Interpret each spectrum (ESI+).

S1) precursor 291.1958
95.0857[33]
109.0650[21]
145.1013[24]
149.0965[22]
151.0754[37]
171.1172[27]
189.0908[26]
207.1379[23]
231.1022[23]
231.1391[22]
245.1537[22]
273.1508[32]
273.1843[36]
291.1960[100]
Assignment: Composition C18H27O3+; not identified further. Confidence 0.99. Retention 501 s.
Peaks: 291.1960 = precursor; 273.1843 = C18H25O2+ (H2O lost); 245.1537 = C16H21O2+ (C2H6O lost); 231.1391 = C15H19O2+ (C3H8O lost); 207.1379 = C13H19O2+ (C5H8O lost); 189.0908 = C12H13O2+ (C6H14O lost); 171.1172 = C13H15+ (C5H12O3 lost); 151.0754 = C9H11O2+ (C9H16O lost); 149.0965 = C10H13O+ (C8H14O2 lost); 145.1013 = C11H13+ (C7H14O3 lost); 109.0650 = C7H9O+ (C11H18O2 lost); 95.0857 = C7H11+ (C11H16O3 lost)

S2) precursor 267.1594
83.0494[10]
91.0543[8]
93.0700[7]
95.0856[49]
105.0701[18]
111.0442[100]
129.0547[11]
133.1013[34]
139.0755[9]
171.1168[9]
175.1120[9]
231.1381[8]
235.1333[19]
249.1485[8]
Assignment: Composition C15H23O4+; not identified further. Confidence 1.00. Retention 515 s.
Peaks: 249.1485 = C15H21O3+ (H2O lost); 235.1333 = C14H19O3+ (CH4O lost); 231.1381 = C15H19O2+ (2 H2O lost); 175.1120 = C12H15O+ (C3H8O3 lost); 171.1168 = C13H15+ (C2H8O4 lost); 139.0755 = C8H11O2+ (C7H12O2 lost); 133.1013 = C10H13+ (C5H10O4 lost); 129.0547 = C6H9O3+ (C9H14O lost); 111.0442 = C6H7O2+ (C9H16O2 lost); 105.0701 = C8H9+ (C7H14O4 lost); 95.0856 = C7H11+ (C8H12O4 lost); 93.0700 = C7H9+ (C8H14O4 lost); 91.0543 = C7H7+ (C8H16O4 lost); 83.0494 = C5H7O+ (C10H16O3 lost)

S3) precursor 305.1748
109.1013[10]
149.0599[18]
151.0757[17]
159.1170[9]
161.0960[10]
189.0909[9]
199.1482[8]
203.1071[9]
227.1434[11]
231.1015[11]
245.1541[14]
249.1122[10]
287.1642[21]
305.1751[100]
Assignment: Composition C18H25O4+; not identified further. Confidence 1.00. Retention 531 s.
Peaks: 305.1751 = precursor; 287.1642 = C18H23O3+ (H2O lost); 249.1122 = C14H17O4+ (C4H8 lost); 245.1541 = C16H21O2+ (C2H4O2 lost); 231.1015 = C14H15O3+ (C4H10O lost); 227.1434 = C16H19O+ (C2H6O3 lost); 203.1071 = C13H15O2+ (C5H10O2 lost); 199.1482 = C15H19+ (C3H6O4 lost); 189.0909 = C12H13O2+ (C6H12O2 lost); 161.0960 = C11H13O+ (C7H12O3 lost); 159.1170 = C12H15+ (C6H10O4 lost); 151.0757 = C9H11O2+ (C9H14O2 lost); 149.0599 = C9H9O2+ (C9H16O2 lost); 109.1013 = C8H13+ (C10H12O4 lost)

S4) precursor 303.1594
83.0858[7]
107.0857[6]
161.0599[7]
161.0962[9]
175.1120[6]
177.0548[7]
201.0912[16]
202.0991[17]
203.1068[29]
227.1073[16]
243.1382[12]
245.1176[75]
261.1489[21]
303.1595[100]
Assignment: Composition C18H23O4+; not identified further. Confidence 1.00. Retention 519 s.
Peaks: 303.1595 = precursor; 261.1489 = C16H21O3+ (C2H2O lost); 245.1176 = C15H17O3+ (C3H6O lost); 243.1382 = C16H19O2+ (C2H4O2 lost); 227.1073 = C15H15O2+ (C3H8O2 lost); 203.1068 = C13H15O2+ (C5H8O2 lost); 202.0991 = C13H14O2+•; 201.0912 = C13H13O2+ (C5H10O2 lost); 177.0548 = C10H9O3+ (C8H14O lost); 175.1120 = C12H15O+ (C6H8O3 lost); 161.0962 = C11H13O+ (C7H10O3 lost); 161.0599 = C10H9O2+ (C8H14O2 lost); 107.0857 = C8H11+ (C10H12O4 lost); 83.0858 = C6H11+

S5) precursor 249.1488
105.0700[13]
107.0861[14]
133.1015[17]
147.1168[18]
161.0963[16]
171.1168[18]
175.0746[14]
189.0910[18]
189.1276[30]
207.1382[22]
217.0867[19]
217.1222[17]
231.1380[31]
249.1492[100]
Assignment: Composition C15H21O3+; not identified further. Confidence 1.00. Retention 527 s.
Peaks: 249.1492 = precursor; 231.1380 = C15H19O2+ (H2O lost); 217.1222 = C14H17O2+ (CH4O lost); 207.1382 = C13H19O2+ (C2H2O lost); 189.1276 = C13H17O+ (C2H4O2 lost); 189.0910 = C12H13O2+ (C3H8O lost); 175.0746 = C11H11O2+ (C4H10O lost); 171.1168 = C13H15+ (C2H6O3 lost); 161.0963 = C11H13O+ (C4H8O2 lost); 147.1168 = C11H15+ (C4H6O3 lost); 133.1015 = C10H13+ (C5H8O3 lost); 107.0861 = C8H11+ (C7H10O3 lost); 105.0700 = C8H9+ (C7H12O3 lost)

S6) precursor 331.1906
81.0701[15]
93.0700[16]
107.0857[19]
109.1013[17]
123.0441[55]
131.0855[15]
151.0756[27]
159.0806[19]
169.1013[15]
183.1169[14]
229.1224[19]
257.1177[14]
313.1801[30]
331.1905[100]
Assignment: Composition C20H27O4+; not identified further. Confidence 1.00. Retention 529 s.
Peaks: 331.1905 = precursor; 313.1801 = C20H25O3+ (H2O lost); 257.1177 = C16H17O3+ (C4H10O lost); 229.1224 = C15H17O2+ (C5H10O2 lost); 183.1169 = C14H15+ (C6H12O4 lost); 169.1013 = C13H13+ (C7H14O4 lost); 159.0806 = C11H11O+ (C9H16O3 lost); 151.0756 = C9H11O2+ (C11H16O2 lost); 131.0855 = C10H11+; 123.0441 = C7H7O2+; 109.1013 = C8H13+; 107.0857 = C8H11+; 93.0700 = C7H9+; 81.0701 = C6H9+

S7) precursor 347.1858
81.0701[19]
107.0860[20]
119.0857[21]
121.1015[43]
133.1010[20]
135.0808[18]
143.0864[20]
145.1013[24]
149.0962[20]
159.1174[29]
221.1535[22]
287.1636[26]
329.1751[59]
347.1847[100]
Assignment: Composition C20H27O5+; not identified further. Confidence 1.00. Retention 509 s.
Peaks: 347.1847 = precursor; 329.1751 = C20H25O4+ (H2O lost); 221.1535 = C14H21O2+ (C6H6O3 lost); 159.1174 = C12H15+ (C8H12O5 lost); 149.0962 = C10H13O+ (C10H14O4 lost); 145.1013 = C11H13+; 143.0864 = C11H11+; 135.0808 = C9H11O+; 133.1010 = C10H13+; 121.1015 = C9H13+; 119.0857 = C9H11+; 107.0860 = C8H11+; 81.0701 = C6H9+

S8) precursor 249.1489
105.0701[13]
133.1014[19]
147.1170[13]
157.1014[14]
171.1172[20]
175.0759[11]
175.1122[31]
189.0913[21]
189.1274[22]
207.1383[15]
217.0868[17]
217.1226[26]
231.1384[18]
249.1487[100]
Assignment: Composition C15H21O3+; not identified further. Confidence 1.00. Retention 506 s.
Peaks: 249.1487 = precursor; 231.1384 = C15H19O2+ (H2O lost); 217.1226 = C14H17O2+ (CH4O lost); 207.1383 = C13H19O2+ (C2H2O lost); 189.1274 = C13H17O+ (C2H4O2 lost); 189.0913 = C12H13O2+ (C3H8O lost); 175.1122 = C12H15O+ (C3H6O2 lost); 175.0759 = C11H11O2+ (C4H10O lost); 171.1172 = C13H15+ (C2H6O3 lost); 157.1014 = C12H13+ (C3H8O3 lost); 147.1170 = C11H15+ (C4H6O3 lost); 133.1014 = C10H13+ (C5H8O3 lost); 105.0701 = C8H9+ (C7H12O3 lost)

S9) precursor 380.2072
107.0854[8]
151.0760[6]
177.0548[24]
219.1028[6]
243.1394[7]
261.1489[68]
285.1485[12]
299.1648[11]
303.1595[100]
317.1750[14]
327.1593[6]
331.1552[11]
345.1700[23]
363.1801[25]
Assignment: C20H30NO6+; most likely C20H26O6 as [M+NH4]+. No structure assigned. Confidence 0.99. Retention 489 s.
Peaks: 363.1801 = C20H27O6+ (NH3 lost); 345.1700 = C20H25O5+ (H2O + NH3 lost); 331.1552 = C19H23O5+ (CH7NO lost); 327.1593 = C20H23O4+ (2 H2O + NH3 lost); 317.1750 = C19H25O4+ (CH5NO2 lost); 303.1595 = C18H23O4+ (C2H7NO2 lost); 299.1648 = C19H23O3+ (CH7NO3 lost); 285.1485 = C18H21O3+ (C2H9NO3 lost); 261.1489 = C16H21O3+ (C4H9NO3 lost); 219.1028 = C13H15O3+ (C7H15NO3 lost); 177.0548 = C10H9O3+; 151.0760 = C9H11O2+; 107.0854 = C8H11+

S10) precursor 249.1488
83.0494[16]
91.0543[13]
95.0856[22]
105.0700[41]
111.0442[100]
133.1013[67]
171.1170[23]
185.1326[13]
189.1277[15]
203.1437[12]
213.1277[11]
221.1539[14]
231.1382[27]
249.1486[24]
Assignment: Composition C15H21O3+; not identified further. Confidence 1.00. Retention 516 s.
Peaks: 249.1486 = precursor; 231.1382 = C15H19O2+ (H2O lost); 221.1539 = C14H21O2+ (CO lost); 213.1277 = C15H17O+ (2 H2O lost); 203.1437 = C14H19O+ (CH2O2 lost); 189.1277 = C13H17O+ (C2H4O2 lost); 185.1326 = C14H17+ (CH2O2 + H2O lost); 171.1170 = C13H15+ (C2H6O3 lost); 133.1013 = C10H13+ (C5H8O3 lost); 111.0442 = C6H7O2+ (C9H14O lost); 105.0700 = C8H9+ (C7H12O3 lost); 95.0856 = C7H11+ (C8H10O3 lost); 91.0543 = C7H7+ (C8H14O3 lost); 83.0494 = C5H7O+ (C10H14O2 lost)

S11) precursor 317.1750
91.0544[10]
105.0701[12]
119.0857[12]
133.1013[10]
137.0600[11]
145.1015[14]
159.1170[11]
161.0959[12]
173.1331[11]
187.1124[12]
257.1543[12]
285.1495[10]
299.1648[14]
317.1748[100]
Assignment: Composition C19H25O4+; not identified further. Confidence 0.99. Retention 507 s.
Peaks: 317.1748 = precursor; 299.1648 = C19H23O3+ (H2O lost); 285.1495 = C18H21O3+ (CH4O lost); 257.1543 = C17H21O2+ (C2H4O2 lost); 187.1124 = C13H15O+ (C6H10O3 lost); 173.1331 = C13H17+ (C6H8O4 lost); 161.0959 = C11H13O+ (C8H12O3 lost); 159.1170 = C12H15+ (C7H10O4 lost); 145.1015 = C11H13+ (C8H12O4 lost); 137.0600 = C8H9O2+ (C11H16O2 lost); 133.1013 = C10H13+ (C9H12O4 lost); 119.0857 = C9H11+ (C10H14O4 lost); 105.0701 = C8H9+; 91.0544 = C7H7+

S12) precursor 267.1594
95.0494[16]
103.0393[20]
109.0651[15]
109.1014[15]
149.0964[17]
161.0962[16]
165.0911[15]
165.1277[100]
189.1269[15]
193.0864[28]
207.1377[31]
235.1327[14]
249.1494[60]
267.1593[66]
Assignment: Composition C15H23O4+; not identified further. Confidence 1.00. Retention 508 s.
Peaks: 267.1593 = precursor; 249.1494 = C15H21O3+ (H2O lost); 235.1327 = C14H19O3+ (CH4O lost); 207.1377 = C13H19O2+ (C2H4O2 lost); 193.0864 = C11H13O3+ (C4H10O lost); 189.1269 = C13H17O+ (C2H6O3 lost); 165.1277 = C11H17O+ (C4H6O3 lost); 165.0911 = C10H13O2+ (C5H10O2 lost); 161.0962 = C11H13O+ (C4H10O3 lost); 149.0964 = C10H13O+ (C5H10O3 lost); 109.1014 = C8H13+ (C7H10O4 lost); 109.0651 = C7H9O+ (C8H14O3 lost); 103.0393 = C4H7O3+ (C11H16O lost); 95.0494 = C6H7O+ (C9H16O3 lost)

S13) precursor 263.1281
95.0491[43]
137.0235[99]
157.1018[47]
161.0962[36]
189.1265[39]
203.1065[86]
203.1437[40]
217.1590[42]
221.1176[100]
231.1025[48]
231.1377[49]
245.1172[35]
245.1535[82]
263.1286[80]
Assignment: Composition C15H19O4+; not identified further. Confidence 1.00. Retention 532 s.
Peaks: 263.1286 = precursor; 245.1172 = C15H17O3+ (H2O lost); 231.1025 = C14H15O3+ (CH4O lost); 221.1176 = C13H17O3+ (C2H2O lost); 203.1065 = C13H15O2+ (C2H4O2 lost); 161.0962 = C11H13O+ (C4H6O3 lost); 157.1018 = C12H13+ (C3H6O4 lost); 137.0235 = C7H5O3+ (C8H14O lost); 95.0491 = C6H7O+ (C9H12O3 lost)

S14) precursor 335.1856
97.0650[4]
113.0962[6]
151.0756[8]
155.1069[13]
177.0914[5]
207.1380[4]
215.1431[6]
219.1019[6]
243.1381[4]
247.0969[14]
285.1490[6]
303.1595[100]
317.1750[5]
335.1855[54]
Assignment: Composition C19H27O5+; not identified further. Confidence 1.00. Retention 491 s.
Peaks: 335.1855 = precursor; 317.1750 = C19H25O4+ (H2O lost); 303.1595 = C18H23O4+ (CH4O lost); 285.1490 = C18H21O3+ (CH6O2 lost); 247.0969 = C14H15O4+ (C5H12O lost); 243.1381 = C16H19O2+ (C3H8O3 lost); 219.1019 = C13H15O3+ (C6H12O2 lost); 215.1431 = C15H19O+ (C4H8O4 lost); 207.1380 = C13H19O2+ (C6H8O3 lost); 177.0914 = C11H13O2+ (C8H14O3 lost); 155.1069 = C9H15O2+ (C10H12O3 lost); 151.0756 = C9H11O2+ (C10H16O3 lost); 113.0962 = C7H13O+; 97.0650 = C6H9O+

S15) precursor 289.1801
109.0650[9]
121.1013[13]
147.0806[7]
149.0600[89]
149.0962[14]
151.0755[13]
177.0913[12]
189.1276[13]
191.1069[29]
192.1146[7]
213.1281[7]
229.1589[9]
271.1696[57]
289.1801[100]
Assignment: Composition C18H25O3+; not identified further. Confidence 1.00. Retention 531 s.
Peaks: 289.1801 = precursor; 271.1696 = C18H23O2+ (H2O lost); 229.1589 = C16H21O+ (C2H4O2 lost); 213.1281 = C15H17O+ (C3H8O2 lost); 191.1069 = C12H15O2+ (C6H10O lost); 189.1276 = C13H17O+ (C5H8O2 lost); 177.0913 = C11H13O2+ (C7H12O lost); 151.0755 = C9H11O2+ (C9H14O lost); 149.0962 = C10H13O+ (C8H12O2 lost); 149.0600 = C9H9O2+ (C9H16O lost); 147.0806 = C10H11O+ (C8H14O2 lost); 121.1013 = C9H13+ (C9H12O3 lost); 109.0650 = C7H9O+ (C11H16O2 lost)

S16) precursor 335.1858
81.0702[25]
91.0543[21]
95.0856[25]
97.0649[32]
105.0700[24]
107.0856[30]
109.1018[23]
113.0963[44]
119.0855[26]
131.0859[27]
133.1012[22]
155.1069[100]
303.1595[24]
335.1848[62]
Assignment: Composition C19H27O5+; not identified further. Confidence 0.99. Retention 507 s.
Peaks: 335.1848 = precursor; 303.1595 = C18H23O4+ (CH4O lost); 155.1069 = C9H15O2+ (C10H12O3 lost); 133.1012 = C10H13+; 131.0859 = C10H11+; 119.0855 = C9H11+; 113.0963 = C7H13O+; 109.1018 = C8H13+; 107.0856 = C8H11+; 105.0700 = C8H9+; 97.0649 = C6H9O+; 95.0856 = C7H11+; 91.0543 = C7H7+; 81.0702 = C6H9+

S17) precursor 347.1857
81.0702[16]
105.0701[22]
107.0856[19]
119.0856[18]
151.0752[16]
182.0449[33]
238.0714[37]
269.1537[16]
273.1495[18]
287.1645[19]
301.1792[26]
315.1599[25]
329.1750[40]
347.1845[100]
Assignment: Composition C20H27O5+; not identified further. Confidence 0.99. Retention 498 s.
Peaks: 347.1845 = precursor; 329.1750 = C20H25O4+ (H2O lost); 315.1599 = C19H23O4+ (CH4O lost); 287.1645 = C18H23O3+ (C2H4O2 lost); 273.1495 = C17H21O3+ (C3H6O2 lost); 269.1537 = C18H21O2+ (C2H6O3 lost); 151.0752 = C9H11O2+ (C11H16O3 lost); 119.0856 = C9H11+; 107.0856 = C8H11+; 105.0701 = C8H9+; 81.0702 = C6H9+

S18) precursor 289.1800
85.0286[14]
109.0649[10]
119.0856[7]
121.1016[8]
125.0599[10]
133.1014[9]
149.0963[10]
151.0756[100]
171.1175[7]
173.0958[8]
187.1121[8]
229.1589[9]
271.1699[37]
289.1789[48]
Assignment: Composition C18H25O3+; not identified further. Confidence 1.00. Retention 518 s.
Peaks: 289.1789 = precursor; 271.1699 = C18H23O2+ (H2O lost); 229.1589 = C16H21O+ (C2H4O2 lost); 187.1121 = C13H15O+ (C5H10O2 lost); 173.0958 = C12H13O+ (C6H12O2 lost); 171.1175 = C13H15+ (C5H10O3 lost); 151.0756 = C9H11O2+ (C9H14O lost); 149.0963 = C10H13O+ (C8H12O2 lost); 133.1014 = C10H13+ (C8H12O3 lost); 125.0599 = C7H9O2+ (C11H16O lost); 121.1016 = C9H13+ (C9H12O3 lost); 119.0856 = C9H11+ (C9H14O3 lost); 109.0649 = C7H9O+ (C11H16O2 lost); 85.0286 = C4H5O2+

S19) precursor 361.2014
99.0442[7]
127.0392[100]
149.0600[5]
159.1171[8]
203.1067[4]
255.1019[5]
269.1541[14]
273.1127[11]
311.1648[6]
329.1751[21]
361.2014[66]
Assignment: Composition C21H29O5+; not identified further. Confidence 0.98. Retention 501 s.
Peaks: 361.2014 = precursor; 329.1751 = C20H25O4+ (CH4O lost); 311.1648 = C20H23O3+ (CH6O2 lost); 273.1127 = C16H17O4+ (C5H12O lost); 269.1541 = C18H21O2+ (C3H8O3 lost); 203.1067 = C13H15O2+ (C8H14O3 lost); 159.1171 = C12H15+; 149.0600 = C9H9O2+; 127.0392 = C6H7O3+; 99.0442 = C5H7O2+

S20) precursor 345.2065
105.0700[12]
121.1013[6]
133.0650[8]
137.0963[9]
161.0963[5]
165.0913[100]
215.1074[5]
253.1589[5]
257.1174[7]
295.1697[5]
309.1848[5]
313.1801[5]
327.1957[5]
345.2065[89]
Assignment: Composition C21H29O4+; not identified further. Confidence 1.00. Retention 513 s.
Peaks: 345.2065 = precursor; 327.1957 = C21H27O3+ (H2O lost); 313.1801 = C20H25O3+ (CH4O lost); 309.1848 = C21H25O2+ (2 H2O lost); 295.1697 = C20H23O2+ (CH6O2 lost); 257.1174 = C16H17O3+ (C5H12O lost); 253.1589 = C18H21O+ (C3H8O3 lost); 215.1074 = C14H15O2+ (C7H14O2 lost); 165.0913 = C10H13O2+ (C11H16O2 lost); 161.0963 = C11H13O+ (C10H16O3 lost); 137.0963 = C9H13O+; 133.0650 = C9H9O+; 121.1013 = C9H13+; 105.0700 = C8H9+

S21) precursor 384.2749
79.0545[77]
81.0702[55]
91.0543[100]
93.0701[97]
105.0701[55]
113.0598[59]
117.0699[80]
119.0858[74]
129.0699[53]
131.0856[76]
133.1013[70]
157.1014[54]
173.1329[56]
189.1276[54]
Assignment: Composition C21H38NO5+; not identified further. Confidence 0.99. Retention 520 s.
Peaks: 189.1276 = C13H17O+ (C8H21NO4 lost); 173.1329 = C13H17+; 157.1014 = C12H13+; 133.1013 = C10H13+; 131.0856 = C10H11+; 129.0699 = C10H9+; 119.0858 = C9H11+; 117.0699 = C9H9+; 113.0598 = C6H9O2+; 105.0701 = C8H9+; 93.0701 = C7H9+; 91.0543 = C7H7+; 81.0702 = C6H9+; 79.0545 = C6H7+

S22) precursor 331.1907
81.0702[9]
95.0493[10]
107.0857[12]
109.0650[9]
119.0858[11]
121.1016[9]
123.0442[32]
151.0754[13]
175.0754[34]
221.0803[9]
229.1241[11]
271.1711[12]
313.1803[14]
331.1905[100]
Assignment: Composition C20H27O4+; not identified further. Confidence 1.00. Retention 522 s.
Peaks: 331.1905 = precursor; 313.1803 = C20H25O3+ (H2O lost); 221.0803 = C12H13O4+ (C8H14 lost); 175.0754 = C11H11O2+ (C9H16O2 lost); 151.0754 = C9H11O2+ (C11H16O2 lost); 123.0442 = C7H7O2+; 121.1016 = C9H13+; 119.0858 = C9H11+; 109.0650 = C7H9O+; 107.0857 = C8H11+; 95.0493 = C6H7O+; 81.0702 = C6H9+

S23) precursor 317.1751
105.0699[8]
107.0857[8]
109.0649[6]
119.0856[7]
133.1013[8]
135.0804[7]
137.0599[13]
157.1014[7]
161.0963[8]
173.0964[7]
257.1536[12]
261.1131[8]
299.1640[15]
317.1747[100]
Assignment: Composition C19H25O4+; not identified further. Confidence 1.00. Retention 500 s.
Peaks: 317.1747 = precursor; 299.1640 = C19H23O3+ (H2O lost); 261.1131 = C15H17O4+ (C4H8 lost); 257.1536 = C17H21O2+ (C2H4O2 lost); 173.0964 = C12H13O+ (C7H12O3 lost); 161.0963 = C11H13O+ (C8H12O3 lost); 157.1014 = C12H13+ (C7H12O4 lost); 137.0599 = C8H9O2+ (C11H16O2 lost); 135.0804 = C9H11O+ (C10H14O3 lost); 133.1013 = C10H13+ (C9H12O4 lost); 119.0856 = C9H11+ (C10H14O4 lost); 109.0649 = C7H9O+; 107.0857 = C8H11+; 105.0699 = C8H9+

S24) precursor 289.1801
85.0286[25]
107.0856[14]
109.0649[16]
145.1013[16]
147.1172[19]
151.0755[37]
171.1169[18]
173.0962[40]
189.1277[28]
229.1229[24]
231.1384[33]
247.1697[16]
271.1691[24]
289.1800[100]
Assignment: Composition C18H25O3+; not identified further. Confidence 0.99. Retention 525 s.
Peaks: 289.1800 = precursor; 271.1691 = C18H23O2+ (H2O lost); 247.1697 = C16H23O2+ (C2H2O lost); 231.1384 = C15H19O2+ (C3H6O lost); 229.1229 = C15H17O2+ (C3H8O lost); 189.1277 = C13H17O+ (C5H8O2 lost); 173.0962 = C12H13O+ (C6H12O2 lost); 171.1169 = C13H15+ (C5H10O3 lost); 151.0755 = C9H11O2+ (C9H14O lost); 147.1172 = C11H15+ (C7H10O3 lost); 145.1013 = C11H13+ (C7H12O3 lost); 109.0649 = C7H9O+ (C11H16O2 lost); 107.0856 = C8H11+ (C10H14O3 lost); 85.0286 = C4H5O2+

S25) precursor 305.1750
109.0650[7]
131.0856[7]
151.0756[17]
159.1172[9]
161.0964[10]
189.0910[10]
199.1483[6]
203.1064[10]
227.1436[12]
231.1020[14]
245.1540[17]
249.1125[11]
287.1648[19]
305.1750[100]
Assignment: Composition C18H25O4+; not identified further. Confidence 1.00. Retention 524 s.
Peaks: 305.1750 = precursor; 287.1648 = C18H23O3+ (H2O lost); 249.1125 = C14H17O4+ (C4H8 lost); 245.1540 = C16H21O2+ (C2H4O2 lost); 231.1020 = C14H15O3+ (C4H10O lost); 227.1436 = C16H19O+ (C2H6O3 lost); 203.1064 = C13H15O2+ (C5H10O2 lost); 199.1483 = C15H19+ (C3H6O4 lost); 189.0910 = C12H13O2+ (C6H12O2 lost); 161.0964 = C11H13O+ (C7H12O3 lost); 159.1172 = C12H15+ (C6H10O4 lost); 151.0756 = C9H11O2+ (C9H14O2 lost); 131.0856 = C10H11+ (C8H14O4 lost); 109.0650 = C7H9O+ (C11H16O3 lost)

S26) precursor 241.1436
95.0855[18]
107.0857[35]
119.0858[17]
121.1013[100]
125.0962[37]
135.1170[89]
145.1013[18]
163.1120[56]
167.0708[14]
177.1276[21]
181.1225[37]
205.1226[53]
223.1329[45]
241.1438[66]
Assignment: C13H21O4+; most likely C13H20O4 as [M+H]+. No structure assigned. Confidence 0.96. Retention 498 s.
Peaks: 241.1438 = precursor; 223.1329 = C13H19O3+ (H2O lost); 205.1226 = C13H17O2+ (2 H2O lost); 181.1225 = C11H17O2+ (C2H4O2 lost); 177.1276 = C12H17O+ (CH2O2 + H2O lost); 167.0708 = C9H11O3+ (C4H10O lost); 163.1120 = C11H15O+ (C2H6O3 lost); 145.1013 = C11H13+ (C2H8O4 lost); 135.1170 = C10H15+ (C3H6O4 lost); 125.0962 = C8H13O+ (C5H8O3 lost); 121.1013 = C9H13+ (C4H8O4 lost); 119.0858 = C9H11+ (C4H10O4 lost); 107.0857 = C8H11+ (C5H10O4 lost); 95.0855 = C7H11+ (C6H10O4 lost)

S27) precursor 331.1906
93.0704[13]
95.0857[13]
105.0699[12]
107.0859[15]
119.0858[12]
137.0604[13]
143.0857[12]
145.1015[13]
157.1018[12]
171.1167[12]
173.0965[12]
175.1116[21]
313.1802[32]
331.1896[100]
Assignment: Composition C20H27O4+; not identified further. Confidence 1.00. Retention 500 s.
Peaks: 331.1896 = precursor; 313.1802 = C20H25O3+ (H2O lost); 175.1116 = C12H15O+ (C8H12O3 lost); 173.0965 = C12H13O+ (C8H14O3 lost); 171.1167 = C13H15+ (C7H12O4 lost); 157.1018 = C12H13+ (C8H14O4 lost); 145.1015 = C11H13+ (C9H14O4 lost); 143.0857 = C11H11+ (C9H16O4 lost); 137.0604 = C8H9O2+ (C12H18O2 lost); 119.0858 = C9H11+; 107.0859 = C8H11+; 105.0699 = C8H9+; 95.0857 = C7H11+; 93.0704 = C7H9+

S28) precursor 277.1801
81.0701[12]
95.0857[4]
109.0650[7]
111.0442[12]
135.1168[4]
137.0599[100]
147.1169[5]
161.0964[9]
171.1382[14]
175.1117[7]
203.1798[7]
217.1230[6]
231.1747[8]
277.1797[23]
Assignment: Composition C17H25O3+; not identified further. Confidence 1.00. Retention 524 s.
Peaks: 277.1797 = precursor; 231.1747 = C16H23O+ (CH2O2 lost); 217.1230 = C14H17O2+ (C3H8O lost); 203.1798 = C15H23+ (C2H2O3 lost); 175.1117 = C12H15O+ (C5H10O2 lost); 171.1382 = C10H19O2+ (C7H6O lost); 161.0964 = C11H13O+ (C6H12O2 lost); 147.1169 = C11H15+ (C6H10O3 lost); 137.0599 = C8H9O2+ (C9H16O lost); 135.1168 = C10H15+ (C7H10O3 lost); 111.0442 = C6H7O2+ (C11H18O lost); 109.0650 = C7H9O+ (C10H16O2 lost); 95.0857 = C7H11+ (C10H14O3 lost); 81.0701 = C6H9+ (C11H16O3 lost)

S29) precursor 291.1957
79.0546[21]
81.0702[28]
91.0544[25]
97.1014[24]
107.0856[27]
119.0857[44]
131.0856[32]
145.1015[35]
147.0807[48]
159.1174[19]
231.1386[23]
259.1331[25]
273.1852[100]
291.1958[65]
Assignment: Composition C18H27O3+; not identified further. Confidence 1.00. Retention 515 s.
Peaks: 291.1958 = precursor; 273.1852 = C18H25O2+ (H2O lost); 231.1386 = C15H19O2+ (C3H8O lost); 159.1174 = C12H15+ (C6H12O3 lost); 147.0807 = C10H11O+ (C8H16O2 lost); 145.1015 = C11H13+ (C7H14O3 lost); 131.0856 = C10H11+ (C8H16O3 lost); 119.0857 = C9H11+ (C9H16O3 lost); 107.0856 = C8H11+ (C10H16O3 lost); 97.1014 = C7H13+ (C11H14O3 lost); 91.0544 = C7H7+; 81.0702 = C6H9+; 79.0546 = C6H7+

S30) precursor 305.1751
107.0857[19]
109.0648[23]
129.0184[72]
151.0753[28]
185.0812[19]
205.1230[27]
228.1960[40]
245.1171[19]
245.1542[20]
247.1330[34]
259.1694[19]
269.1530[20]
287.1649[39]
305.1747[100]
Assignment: Composition C18H25O4+; not identified further. Confidence 1.00. Retention 507 s.
Peaks: 305.1747 = precursor; 287.1649 = C18H23O3+ (H2O lost); 259.1694 = C17H23O2+ (CH2O2 lost); 247.1330 = C15H19O3+ (C3H6O lost); 245.1542 = C16H21O2+ (C2H4O2 lost); 245.1171 = C15H17O3+ (C3H8O lost); 205.1230 = C13H17O2+ (C5H8O2 lost); 185.0812 = C9H13O4+ (C9H12 lost); 151.0753 = C9H11O2+ (C9H14O2 lost); 129.0184 = C5H5O4+ (C13H20 lost); 109.0648 = C7H9O+ (C11H16O3 lost); 107.0857 = C8H11+ (C10H14O4 lost)

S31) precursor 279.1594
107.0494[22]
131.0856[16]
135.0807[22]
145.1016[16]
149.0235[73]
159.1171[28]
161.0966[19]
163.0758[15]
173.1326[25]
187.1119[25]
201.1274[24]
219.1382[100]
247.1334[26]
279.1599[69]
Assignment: Composition C16H23O4+; not identified further. Confidence 1.00. Retention 523 s.
Peaks: 279.1599 = precursor; 247.1334 = C15H19O3+ (CH4O lost); 219.1382 = C14H19O2+ (C2H4O2 lost); 201.1274 = C14H17O+ (C2H6O3 lost); 187.1119 = C13H15O+ (C3H8O3 lost); 173.1326 = C13H17+ (C3H6O4 lost); 163.0758 = C10H11O2+ (C6H12O2 lost); 161.0966 = C11H13O+ (C5H10O3 lost); 159.1171 = C12H15+ (C4H8O4 lost); 149.0235 = C8H5O3+ (C8H18O lost); 145.1016 = C11H13+ (C5H10O4 lost); 135.0807 = C9H11O+ (C7H12O3 lost); 131.0856 = C10H11+ (C6H12O4 lost); 107.0494 = C7H7O+ (C9H16O3 lost)

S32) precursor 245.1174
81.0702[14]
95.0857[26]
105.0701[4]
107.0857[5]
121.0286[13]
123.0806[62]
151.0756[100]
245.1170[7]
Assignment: Composition C15H17O3+; not identified further. Confidence 1.00. Retention 518 s.
Peaks: 245.1170 = precursor; 151.0756 = C9H11O2+ (C6H6O lost); 123.0806 = C8H11O+ (C7H6O2 lost); 121.0286 = C7H5O2+ (C8H12O lost); 107.0857 = C8H11+ (C7H6O3 lost); 105.0701 = C8H9+ (C7H8O3 lost); 95.0857 = C7H11+ (C8H6O3 lost); 81.0702 = C6H9+ (C9H8O3 lost)

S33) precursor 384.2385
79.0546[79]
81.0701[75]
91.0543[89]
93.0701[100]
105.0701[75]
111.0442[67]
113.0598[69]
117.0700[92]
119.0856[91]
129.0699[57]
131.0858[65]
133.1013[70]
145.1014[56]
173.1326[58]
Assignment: C20H34NO6+; most likely C20H30O6 as [M+NH4]+. No structure assigned. Confidence 0.95. Retention 517 s.
Peaks: 173.1326 = C13H17+; 145.1014 = C11H13+; 133.1013 = C10H13+; 131.0858 = C10H11+; 129.0699 = C10H9+; 119.0856 = C9H11+; 117.0700 = C9H9+; 113.0598 = C6H9O2+; 111.0442 = C6H7O2+; 105.0701 = C8H9+; 93.0701 = C7H9+; 91.0543 = C7H7+; 81.0701 = C6H9+; 79.0546 = C6H7+

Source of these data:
Source given for the study: Ocean Environmental Samples
Instrument: Q Exactive
Sample metadata: method: Q Exactive
Title: 220420 EcoHABMBARI0421 EnvMetabOrbi
